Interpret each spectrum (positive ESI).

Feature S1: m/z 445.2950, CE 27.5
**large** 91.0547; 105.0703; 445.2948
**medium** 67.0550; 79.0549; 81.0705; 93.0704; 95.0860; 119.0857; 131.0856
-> Composition C27H41O5+; not identified further. Confidence 0.99.
Assigned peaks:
- 67.0550 C5H7+
- 79.0549 C6H7+
- 81.0705 C6H9+
- 91.0547 C7H7+
- 93.0704 C7H9+
- 95.0860 C7H11+
- 105.0703 C8H9+
- 119.0857 C9H11+
- 131.0856 C10H11+
- 445.2948 precursor

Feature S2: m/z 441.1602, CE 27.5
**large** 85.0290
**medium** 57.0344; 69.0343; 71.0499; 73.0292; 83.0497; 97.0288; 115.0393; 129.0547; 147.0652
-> Composition C17H29O13+; not identified further. Class: Organooxygen compounds. Confidence 0.98.
Assigned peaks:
- 57.0344 C3H5O+
- 69.0343 C4H5O+
- 71.0499 C4H7O+
- 73.0292 C3H5O2+
- 83.0497 C5H7O+
- 85.0290 C4H5O2+
- 97.0288 C5H5O2+
- 115.0393 C5H7O3+
- 129.0547 C6H9O3+
- 147.0652 C6H11O4+

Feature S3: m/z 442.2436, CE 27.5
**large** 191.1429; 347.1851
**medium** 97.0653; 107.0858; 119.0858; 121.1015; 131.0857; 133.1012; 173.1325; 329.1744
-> Likely formula C22H32O8 ([M+NH4]+, ion C22H36NO8+). Confidence 0.99.
Assigned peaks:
- 97.0653 C6H9O+
- 107.0858 C8H11+
- 119.0858 C9H11+
- 121.1015 C9H13+
- 131.0857 C10H11+
- 133.1012 C10H13+
- 173.1325 C13H17+
- 191.1429 C13H19O+
- 329.1744 C20H25O4+
- 347.1851 C20H27O5+ loss of C2H9NO3

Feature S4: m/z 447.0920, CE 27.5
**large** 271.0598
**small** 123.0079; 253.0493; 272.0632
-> Likely formula C21H18O11 ([M+H]+, ion C21H19O11+). Confidence 0.85.
Assigned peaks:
- 271.0598 C15H11O5+

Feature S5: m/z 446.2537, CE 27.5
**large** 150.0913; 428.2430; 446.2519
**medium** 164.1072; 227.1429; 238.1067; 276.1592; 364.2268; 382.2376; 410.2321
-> Composition C25H36NO6+; not identified further. Confidence 1.00.
Assigned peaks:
- 150.0913 C9H12NO+
- 164.1072 C10H14NO+
- 227.1429 C16H19O+
- 276.1592 C16H22NO3+
- 364.2268 C24H30NO2+ loss of CH6O4
- 382.2376 C24H32NO3+ loss of CH2O2 + H2O
- 410.2321 C25H32NO4+ loss of 2 H2O
- 428.2430 C25H34NO5+ loss of H2O
- 446.2519 precursor

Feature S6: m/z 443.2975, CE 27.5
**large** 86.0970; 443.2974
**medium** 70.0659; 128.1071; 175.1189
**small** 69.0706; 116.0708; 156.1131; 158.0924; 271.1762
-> Likely formula C20H38N6O5 ([M+H]+, ion C20H39N6O5+). Confidence 0.99.
Assigned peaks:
- 69.0706 C5H9+
- 70.0659 C4H8N+
- 86.0970 C5H12N+
- 116.0708 C5H10NO2+
- 128.1071 C7H14NO+
- 156.1131 C7H14N3O+
- 158.0924 C6H12N3O2+
- 175.1189 C6H15N4O2+
- 271.1762 C12H23N4O3+
- 443.2974 precursor
Structure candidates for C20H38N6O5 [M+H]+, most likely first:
- Leupeptin acid, CC(=O)NC(CC(C)C)C(=O)NC(CC(C)C)C(=O)NC(CCCN=C(N)N)C(=O)O, p=0.30
- none of these, p=0.70

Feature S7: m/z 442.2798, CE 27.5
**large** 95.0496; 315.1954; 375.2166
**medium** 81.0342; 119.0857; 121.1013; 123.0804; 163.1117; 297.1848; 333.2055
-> Likely formula C23H36O7 ([M+NH4]+, ion C23H40NO7+). Class: Prenol lipids. Confidence 0.99.
Assigned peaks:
- 81.0342 C5H5O+
- 95.0496 C6H7O+
- 119.0857 C9H11+
- 121.1013 C9H13+
- 123.0804 C8H11O+
- 163.1117 C11H15O+
- 297.1848 C20H25O2+
- 315.1954 C20H27O3+
- 333.2055 C20H29O4+
- 375.2166 C22H31O5+ loss of CH9NO2
Structure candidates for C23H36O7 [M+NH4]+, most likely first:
- COC1CC2(CCC3(O2)C(C)(OC(C)=O)C(=O)CC2C(C)(C)C(O)CCC23C)CO1, p=0.04
- C=CC1(C)CC(=O)C2(O)C(C)(O1)C(O)C(OC(C)=O)C1C(C)(C)CCC(OC)C12C, p=0.03
- COC1CC2(CCC3(O2)C(C)C(O)C(=O)C2C(C)(C)C(OC(C)=O)CCC23C)CO1, p=0.03
- none of these, p=0.90

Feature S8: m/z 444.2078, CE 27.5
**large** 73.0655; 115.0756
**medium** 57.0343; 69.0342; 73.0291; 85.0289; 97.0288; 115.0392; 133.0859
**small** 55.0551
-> Likely formula C17H30O12 ([M+NH4]+, ion C17H34NO12+). Class: Fatty Acyls. Confidence 0.96.
Assigned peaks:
- 55.0551 C4H7+
- 57.0343 C3H5O+
- 69.0342 C4H5O+
- 73.0291 C3H5O2+
- 73.0655 C4H9O+
- 85.0289 C4H5O2+
- 97.0288 C5H5O2+
- 115.0392 C5H7O3+
- 115.0756 C6H11O2+
- 133.0859 C6H13O3+

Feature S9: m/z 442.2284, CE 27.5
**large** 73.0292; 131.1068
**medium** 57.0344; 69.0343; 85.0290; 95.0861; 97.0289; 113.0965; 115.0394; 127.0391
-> Likely formula C18H32O11 ([M+NH4]+, ion C18H36NO11+). Class: Fatty Acyls. Confidence 0.98.
Assigned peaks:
- 57.0344 C3H5O+
- 69.0343 C4H5O+
- 73.0292 C3H5O2+
- 85.0290 C4H5O2+
- 95.0861 C7H11+
- 97.0289 C5H5O2+
- 113.0965 C7H13O+
- 115.0394 C5H7O3+
- 127.0391 C6H7O3+
- 131.1068 C7H15O2+

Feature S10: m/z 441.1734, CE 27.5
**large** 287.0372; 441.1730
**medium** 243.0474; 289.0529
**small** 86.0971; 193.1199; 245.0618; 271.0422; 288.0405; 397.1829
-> Likely formula C19H30O10 ([M+Na]+, ion C19H30NaO10+). Confidence 0.99.
Assigned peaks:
- 193.1199 C10H18NaO2+
- 243.0474 C8H12NaO7+
- 287.0372 C9H12NaO9+
- 289.0529 C9H14NaO9+
- 397.1829 C18H30NaO8+ loss of CO2
- 441.1730 precursor

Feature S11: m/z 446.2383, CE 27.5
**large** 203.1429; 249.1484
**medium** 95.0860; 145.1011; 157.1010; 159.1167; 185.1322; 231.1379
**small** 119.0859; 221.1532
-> Likely formula C21H32O9 ([M+NH4]+, ion C21H36NO9+). Class: Prenol lipids. Confidence 0.95.
Assigned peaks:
- 95.0860 C7H11+
- 119.0859 C9H11+
- 145.1011 C11H13+
- 157.1010 C12H13+
- 159.1167 C12H15+
- 185.1322 C14H17+
- 203.1429 C14H19O+
- 221.1532 C14H21O2+
- 231.1379 C15H19O2+
- 249.1484 C15H21O3+

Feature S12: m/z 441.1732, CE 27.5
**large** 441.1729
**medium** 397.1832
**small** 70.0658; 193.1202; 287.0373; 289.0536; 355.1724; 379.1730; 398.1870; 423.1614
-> Likely formula C19H30O10 ([M+Na]+, ion C19H30NaO10+). Confidence 0.95.
Assigned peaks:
- 193.1202 C10H18NaO2+
- 287.0373 C9H12NaO9+
- 289.0536 C9H14NaO9+
- 355.1724 C16H28NaO7+ loss of C3H2O3
- 379.1730 C18H28NaO7+ loss of CH2O3
- 397.1832 C18H30NaO8+ loss of CO2
- 441.1729 precursor
Structure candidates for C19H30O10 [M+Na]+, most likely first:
- CC(C)C1=CC(OC2OC(COC(=O)CC(=O)O)C(O)C(O)C2O)C(C)(O)CC1, p=0.12
- C=CC(C)(O)CCC=C(C)COC1OC(COC(=O)CC(=O)O)C(O)C(O)C1O (in silico), p=0.08
- none of these, p=0.80

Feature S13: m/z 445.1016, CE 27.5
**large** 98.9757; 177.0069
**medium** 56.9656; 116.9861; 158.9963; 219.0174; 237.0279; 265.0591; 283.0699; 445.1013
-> Not annotated.

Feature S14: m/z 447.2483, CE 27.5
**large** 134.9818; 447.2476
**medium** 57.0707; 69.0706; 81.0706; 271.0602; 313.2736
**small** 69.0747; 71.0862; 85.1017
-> Likely formula C20H41O7P ([M+Na]+, ion C20H41NaO7P+). Class: Glycerophospholipids. Confidence 0.91.
Assigned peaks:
- 57.0707 C4H9+
- 69.0706 C5H9+
- 71.0862 C5H11+
- 81.0706 C6H9+
- 85.1017 C6H13+
- 134.9818 CH5NaO4P+
- 313.2736 C19H37O3+
- 447.2476 precursor
Structure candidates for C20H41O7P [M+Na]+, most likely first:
- CCCCCCCCCCCCCCCC(=O)OCC(O)COP(=O)(O)OC, p=0.51
- CCCCCCCCCCCCCCCC(=O)OC(CO)COP(=O)(O)OC (in silico), p=0.05
- none of these, p=0.44

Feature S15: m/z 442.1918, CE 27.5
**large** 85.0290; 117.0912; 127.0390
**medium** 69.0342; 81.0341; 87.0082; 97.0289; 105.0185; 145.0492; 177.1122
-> Likely formula C17H28O12 ([M+NH4]+, ion C17H32NO12+). Confidence 0.99.
Assigned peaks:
- 69.0342 C4H5O+
- 81.0341 C5H5O+
- 85.0290 C4H5O2+
- 87.0082 C3H3O3+
- 97.0289 C5H5O2+
- 105.0185 C3H5O4+
- 117.0912 C6H13O2+
- 127.0390 C6H7O3+
- 145.0492 C6H9O4+
- 177.1122 C8H17O4+

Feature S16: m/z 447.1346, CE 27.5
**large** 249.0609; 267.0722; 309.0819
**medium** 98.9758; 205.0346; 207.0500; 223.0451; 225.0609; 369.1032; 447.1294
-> Unknown.

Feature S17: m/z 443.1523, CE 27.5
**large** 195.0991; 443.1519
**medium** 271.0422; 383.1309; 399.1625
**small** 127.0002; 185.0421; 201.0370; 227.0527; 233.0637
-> Likely formula C18H28O11 ([M+Na]+, ion C18H28NaO11+). Confidence 0.99.
Assigned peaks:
- 127.0002 C3H4NaO4+
- 195.0991 C9H16NaO3+
- 201.0370 C6H10NaO6+
- 227.0527 C8H12NaO6+
- 233.0637 C7H14NaO7+
- 271.0422 C9H12NaO8+
- 383.1309 C16H24NaO9+ loss of C2H4O2
- 399.1625 C17H28NaO9+ loss of CO2
- 443.1519 precursor

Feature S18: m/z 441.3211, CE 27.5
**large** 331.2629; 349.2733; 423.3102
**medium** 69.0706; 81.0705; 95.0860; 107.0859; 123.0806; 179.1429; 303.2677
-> Likely formula C25H44O6 ([M+H]+, ion C25H45O6+). Confidence 0.94.
Assigned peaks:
- 69.0706 C5H9+
- 81.0705 C6H9+
- 95.0860 C7H11+
- 107.0859 C8H11+
- 123.0806 C8H11O+
- 179.1429 C12H19O+
- 303.2677 C21H35O+
- 331.2629 C22H35O2+
- 349.2733 C22H37O3+ loss of C3H8O3
- 423.3102 C25H43O5+ loss of H2O
Structure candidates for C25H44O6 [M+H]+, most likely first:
- 2,3-dihydroxypropyl (Z)-9,10-diacetyloctadec-9-enoate, CCCCCCCCC(C(C)=O)=C(CCCCCCCC(=O)OCC(O)CO)C(C)=O, p=0.11
- none of these, p=0.89

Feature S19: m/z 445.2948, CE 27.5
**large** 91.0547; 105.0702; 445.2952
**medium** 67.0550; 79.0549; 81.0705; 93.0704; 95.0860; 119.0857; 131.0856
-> Composition C27H41O5+; not identified further. Confidence 0.99.
Assigned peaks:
- 67.0550 C5H7+
- 79.0549 C6H7+
- 81.0705 C6H9+
- 91.0547 C7H7+
- 93.0704 C7H9+
- 95.0860 C7H11+
- 105.0702 C8H9+
- 119.0857 C9H11+
- 131.0856 C10H11+
- 445.2952 precursor

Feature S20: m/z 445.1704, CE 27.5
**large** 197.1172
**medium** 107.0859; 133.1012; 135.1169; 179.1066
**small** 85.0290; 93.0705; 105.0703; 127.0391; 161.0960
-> Likely formula C20H28O11 ([M+H]+, ion C20H29O11+). Confidence 0.99.
Assigned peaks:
- 85.0290 C4H5O2+
- 93.0705 C7H9+
- 105.0703 C8H9+
- 107.0859 C8H11+
- 127.0391 C6H7O3+
- 133.1012 C10H13+
- 135.1169 C10H15+
- 161.0960 C11H13O+
- 179.1066 C11H15O2+
- 197.1172 C11H17O3+
Structure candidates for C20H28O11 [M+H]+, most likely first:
- CC1(C)CC(OC2OC(COC(=O)CC(=O)O)C(O)C(O)C2O)CC2(C)OC(=O)C=C12 (in silico), p=0.11
- none of these, p=0.89

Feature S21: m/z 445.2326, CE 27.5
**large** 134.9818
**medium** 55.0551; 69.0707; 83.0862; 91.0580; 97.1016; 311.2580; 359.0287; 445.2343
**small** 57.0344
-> Likely formula C20H39O7P ([M+Na]+, ion C20H39NaO7P+). Class: Glycerophospholipids. Confidence 0.91.
Assigned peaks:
- 55.0551 C4H7+
- 57.0344 C3H5O+
- 69.0707 C5H9+
- 83.0862 C6H11+
- 97.1016 C7H13+
- 134.9818 CH5NaO4P+
- 311.2580 C19H35O3+
- 445.2343 precursor
Structure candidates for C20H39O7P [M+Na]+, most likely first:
- CCCCCCC=CCCCCCCCC(=O)OCC(O)COP(=O)(O)OC (in silico), p=0.17
- none of these, p=0.83

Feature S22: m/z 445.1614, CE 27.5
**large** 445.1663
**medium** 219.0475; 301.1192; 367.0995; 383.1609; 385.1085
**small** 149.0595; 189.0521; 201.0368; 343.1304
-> No confident match or formula.

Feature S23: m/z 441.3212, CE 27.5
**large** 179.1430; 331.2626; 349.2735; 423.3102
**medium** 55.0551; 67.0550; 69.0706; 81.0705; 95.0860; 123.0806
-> Likely formula C25H44O6 ([M+H]+, ion C25H45O6+). Confidence 0.94.
Assigned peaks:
- 55.0551 C4H7+
- 67.0550 C5H7+
- 69.0706 C5H9+
- 81.0705 C6H9+
- 95.0860 C7H11+
- 123.0806 C8H11O+
- 179.1430 C12H19O+
- 331.2626 C22H35O2+
- 349.2735 C22H37O3+ loss of C3H8O3
- 423.3102 C25H43O5+ loss of H2O
Structure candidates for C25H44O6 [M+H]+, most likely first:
- 2,3-dihydroxypropyl (Z)-9,10-diacetyloctadec-9-enoate, CCCCCCCCC(C(C)=O)=C(CCCCCCCC(=O)OCC(O)CO)C(C)=O, p=0.11
- none of these, p=0.89

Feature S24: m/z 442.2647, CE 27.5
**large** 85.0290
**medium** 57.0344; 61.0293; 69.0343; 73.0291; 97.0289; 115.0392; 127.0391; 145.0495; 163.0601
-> [M+NH4]+ of 2-octoxy-6-[[(2S,3R,4S,5R)-3,4,5-trihydroxyoxan-2-yl]oxymethyl]oxane-3,4,5-triol (C19H36O10); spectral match. CCCCCCCCOC1OC(COC2OCC(O)C(O)C2O)C(O)C(O)C1O No standard was run, so an isomer is possible. Belongs to Lipids and lipid-like molecules > Fatty Acyls.
Assigned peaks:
- 57.0344 C3H5O+
- 61.0293 C2H5O2+
- 69.0343 C4H5O+
- 73.0291 C3H5O2+
- 85.0290 C4H5O2+
- 97.0289 C5H5O2+
- 115.0392 C5H7O3+
- 127.0391 C6H7O3+
- 145.0495 C6H9O4+
- 163.0601 C6H11O5+

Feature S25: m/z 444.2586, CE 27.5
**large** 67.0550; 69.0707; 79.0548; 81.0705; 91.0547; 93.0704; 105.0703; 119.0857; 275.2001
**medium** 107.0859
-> Likely formula C22H34O8 ([M+NH4]+, ion C22H38NO8+). Confidence 0.92.
Assigned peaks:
- 67.0550 C5H7+
- 69.0707 C5H9+
- 79.0548 C6H7+
- 81.0705 C6H9+
- 91.0547 C7H7+
- 93.0704 C7H9+
- 105.0703 C8H9+
- 107.0859 C8H11+
- 119.0857 C9H11+
- 275.2001 C18H27O2+

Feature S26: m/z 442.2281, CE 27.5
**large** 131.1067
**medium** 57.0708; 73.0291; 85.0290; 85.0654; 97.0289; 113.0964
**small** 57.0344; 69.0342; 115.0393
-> Likely formula C18H32O11 ([M+NH4]+, ion C18H36NO11+). Class: Fatty Acyls. Confidence 0.96.
Assigned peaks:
- 57.0344 C3H5O+
- 57.0708 C4H9+
- 69.0342 C4H5O+
- 73.0291 C3H5O2+
- 85.0290 C4H5O2+
- 85.0654 C5H9O+
- 97.0289 C5H5O2+
- 113.0964 C7H13O+
- 115.0393 C5H7O3+
- 131.1067 C7H15O2+

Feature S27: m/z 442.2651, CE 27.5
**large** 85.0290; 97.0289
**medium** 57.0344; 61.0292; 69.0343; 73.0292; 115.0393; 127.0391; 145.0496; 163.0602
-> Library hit: 2-octoxy-6-[[(2S,3R,4S,5R)-3,4,5-trihydroxyoxan-2-yl]oxymethyl]oxane-3,4,5-triol; C19H36O10; [M+NH4]+; CCCCCCCCOC1OC(COC2OCC(O)C(O)C2O)C(O)C(O)C1O. Isomers are not excluded. Belongs to Fatty Acyls.
Assigned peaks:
- 57.0344 C3H5O+
- 61.0292 C2H5O2+
- 69.0343 C4H5O+
- 73.0292 C3H5O2+
- 85.0290 C4H5O2+
- 97.0289 C5H5O2+
- 115.0393 C5H7O3+
- 127.0391 C6H7O3+
- 145.0496 C6H9O4+
- 163.0602 C6H11O5+

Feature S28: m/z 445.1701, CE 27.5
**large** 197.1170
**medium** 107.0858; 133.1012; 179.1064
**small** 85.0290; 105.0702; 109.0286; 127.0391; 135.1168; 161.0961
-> Likely formula C20H28O11 ([M+H]+, ion C20H29O11+). Confidence 0.98.
Assigned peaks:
- 85.0290 C4H5O2+
- 105.0702 C8H9+
- 107.0858 C8H11+
- 109.0286 C6H5O2+
- 127.0391 C6H7O3+
- 133.1012 C10H13+
- 135.1168 C10H15+
- 161.0961 C11H13O+
- 179.1064 C11H15O2+
- 197.1170 C11H17O3+
Structure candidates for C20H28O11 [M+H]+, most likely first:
- CC1(C)CC(OC2OC(COC(=O)CC(=O)O)C(O)C(O)C2O)CC2(C)OC(=O)C=C12 (in silico), p=0.11
- none of these, p=0.89

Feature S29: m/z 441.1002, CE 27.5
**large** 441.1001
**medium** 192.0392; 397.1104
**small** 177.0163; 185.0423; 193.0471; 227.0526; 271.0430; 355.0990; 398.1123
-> Likely formula C17H22O12 ([M+Na]+, ion C17H22NaO12+). Class: Organooxygen compounds. Confidence 0.99.
Assigned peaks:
- 177.0163 C7H6NaO4+
- 192.0392 C8H9NaO4+•
- 193.0471 C8H10NaO4+
- 227.0526 C8H12NaO6+
- 271.0430 C9H12NaO8+
- 397.1104 C16H22NaO10+ loss of CO2
- 441.1001 precursor
Structure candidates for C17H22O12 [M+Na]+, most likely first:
- COc1cc(O)cc(OC)c1OC1OC(COC(=O)CC(=O)O)C(O)C(O)C1O (in silico), p=0.13
- COc1cc(OC2OC(COC(=O)CC(=O)O)C(O)C(O)C2O)cc(OC)c1O (in silico), p=0.11
- none of these, p=0.76

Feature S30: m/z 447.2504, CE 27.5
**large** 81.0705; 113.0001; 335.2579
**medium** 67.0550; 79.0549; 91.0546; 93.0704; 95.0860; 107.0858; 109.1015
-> Likely formula C22H39O7P ([M+H]+, ion C22H40O7P+). Class: Glycerophospholipids. Confidence 0.97.
Assigned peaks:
- 67.0550 C5H7+
- 79.0549 C6H7+
- 81.0705 C6H9+
- 91.0546 C7H7+
- 93.0704 C7H9+
- 95.0860 C7H11+
- 107.0858 C8H11+
- 109.1015 C8H13+
- 113.0001 CH6O4P+
- 335.2579 C21H35O3+
Structure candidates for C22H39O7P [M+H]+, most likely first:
- CCC=CCC=CCC=CCCCCCCCC(=O)OCC(O)COP(=O)(O)OC (in silico), p=0.11
- CCC=CCC=CCC=CCCCCCCCC(=O)OC(CO)COP(=O)(O)OC (in silico), p=0.04
- none of these, p=0.85

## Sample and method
Organism listed for the study: Leonurus japonicus
Mass spectrometer: Q Exactive
Project: Reference metabolome of Leonurus japonicus, several tissues, redundant spectra removed
